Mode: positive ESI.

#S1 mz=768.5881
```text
86.092 -- 5
109.106 -- 5
155.012 -- 5
181.101 -- 5 [C14H13+]
184.073 -- 100 [C5H15NO4P+]
185.079 -- 5
209.131 -- 5 [C9H22O3P+]
361.266 -- 5
386.261 -- 5
388.251 -- 12
389.243 -- 8 [C20H38O5P+]
415.218 -- 11
415.255 -- 7
605.848 -- 5
```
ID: [M+H]+ of PC O-36:4, C44H82NO7P (rule-based lipid annotation). tR 8.0 min.

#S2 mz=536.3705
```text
97.101 -- 13 [C7H13+]
98.984 -- 11 [H4O4P+]
119.087 -- 8
127.110 -- 6
135.118 -- 8 [C10H15+]
155.009 -- 8 [C3H8O5P+]
173.024 -- 6
198.047 -- 10
321.310 -- 12
336.262 -- 7
364.356 -- 21 [C24H46NO+ (C3H9O6P lost)]
395.350 -- 100 [C25H47O3+ (C2H8NO4P lost)]
396.354 -- 21
397.359 -- 15
```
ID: lysophosphatidylethanolamine; LPE 22:1; C27H54NO7P; [M+H]+. tR 8.1 min.

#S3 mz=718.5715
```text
99.115 -- 7
184.074 -- 100 [C5H15NO4P+]
185.078 -- 12
221.228 -- 7 [C16H29+]
271.241 -- 7 [C20H31+]
282.279 -- 8 [C18H36NO+]
335.254 -- 56
336.258 -- 7
337.104 -- 26
337.262 -- 8
338.105 -- 7
364.276 -- 7
403.282 -- 21
404.285 -- 17
```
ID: ether phosphatidylcholine; PC O-32:1; C40H80NO7P; [M+H]+. tR 8.2 min.

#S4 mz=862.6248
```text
252.266 -- 11
264.267 -- 88 [C18H34N+]
265.271 -- 22
282.279 -- 13 [C18H36NO+]
502.495 -- 44 [C34H64NO+]
504.509 -- 9
505.513 -- 11
520.508 -- 100 [C34H66NO2+]
520.601 -- 8
521.508 -- 51
522.513 -- 8
682.557 -- 10
844.614 -- 18 [C46H86NO12+ (H2O lost)]
845.601 -- 10
```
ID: [M+H]+ of C46H87NO13. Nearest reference: Hex2Cer 18:1;O2/16:0; the fit is partial. Double-bond positions are not determined. (dihexosylceramide). tR 10.3 min.

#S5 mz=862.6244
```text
256.264 -- 4 [C16H34NO+]
264.269 -- 72 [C18H34N+]
265.271 -- 14
282.277 -- 12
490.498 -- 6 [C33H64NO+]
502.498 -- 12 [C34H64NO+]
503.499 -- 8
504.513 -- 6 [C34H66NO+]
520.508 -- 100 [C34H66NO2+]
521.513 -- 42
522.514 -- 7
538.520 -- 6 [C34H68NO3+]
844.615 -- 16 [C46H86NO12+ (H2O lost)]
845.617 -- 7
```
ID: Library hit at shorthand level: Hex2Cer 18:1;O2/16:0 | C46H87NO13 | [M+H]+. Class: dihexosylceramide. tR 10.3 min.

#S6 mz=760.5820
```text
97.070 -- 8
177.116 -- 8
184.074 -- 100 [C5H15NO4P+]
185.073 -- 14
200.115 -- 6
233.019 -- 7
300.289 -- 7 [C18H38NO2+]
475.911 -- 8
478.329 -- 7 [C24H49NO6P+]
550.351 -- 7 [C27H53NO8P+]
575.502 -- 8 [C37H67O4+ (C5H16NO4P lost)]
647.364 -- 7
647.458 -- 8
760.578 -- 28 [precursor]
```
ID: phosphatidylcholine; PC 34:1; C42H82NO8P; [M+H]+. tR 11.1 min.

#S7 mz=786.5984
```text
111.075 -- 7
125.002 -- 5
150.937 -- 7
184.073 -- 100 [C5H15NO4P+]
275.157 -- 6
277.116 -- 6
279.088 -- 5
296.991 -- 6
393.268 -- 6
449.239 -- 5
663.485 -- 6
734.510 -- 6
784.576 -- 9
786.598 -- 16 [precursor]
```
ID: Ion formula C44H85NO8P+; adduct and structure open. Class: Glycerophospholipids. (p = 0.98). tR 11.9 min.

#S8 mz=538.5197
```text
216.923 -- 2
236.239 -- 2
252.270 -- 13
253.270 -- 5
254.273 -- 3
256.264 -- 3
264.268 -- 100 [C18H34N+]
265.271 -- 14
265.311 -- 3
266.273 -- 3
282.279 -- 25 [C18H36NO+]
283.280 -- 6
283.323 -- 2
491.492 -- 2
```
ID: Lipid: Cer 18:1;O2/16:0 (C34H67NO3, [M+H]+). tR 12.4 min.

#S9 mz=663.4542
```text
120.087 -- 6
329.132 -- 6
363.173 -- 6
383.137 -- 11
439.204 -- 39 [C26H32O4P+]
440.212 -- 10 [C26H33O4P+•]
495.265 -- 100 [C30H40O4P+ (C12H24 lost)]
496.269 -- 36
551.327 -- 65 [C34H48O4P+ (C8H16 lost)]
552.331 -- 25
553.332 -- 18
607.387 -- 42 [C38H56O4P+ (C4H8 lost)]
608.396 -- 16 [C38H57O4P+•]
663.449 -- 16 [precursor]
```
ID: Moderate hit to Tris(2,4-di-tert-butylphenyl)phosphate, CC(C)(C)c1ccc(OP(=O)(Oc2ccc(C(C)(C)C)cc2C(C)(C)C)Oc2ccc(C(C)(C)C)cc2C(C)(C)C)c(C(C)(C)C)c1; C42H63O4P as [M+H]+. The formula is firmer than the structure. (Organic acids and derivatives > Organic phosphoric acids and derivatives). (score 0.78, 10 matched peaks). tR 12.6 min.

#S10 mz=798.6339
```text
87.104 -- 11
125.007 -- 15
132.095 -- 12
183.805 -- 12
184.072 -- 100 [C5H15NO4P+]
186.073 -- 17
204.088 -- 19
440.718 -- 13
613.643 -- 14
617.599 -- 12
629.667 -- 12
698.566 -- 11 [C44H77NO3P+ (C2H12O4 lost)]
757.622 -- 13
798.633 -- 17 [precursor]
```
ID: ether phosphatidylcholine; PC O-38:3; C46H88NO7P; [M+H]+. tR 13.4 min.

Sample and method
Sample origin: Homo sapiens
Instrument: maXis
Material: sputum
Method: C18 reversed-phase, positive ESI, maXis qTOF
Title: Cross Sectional CF Sputum Samples
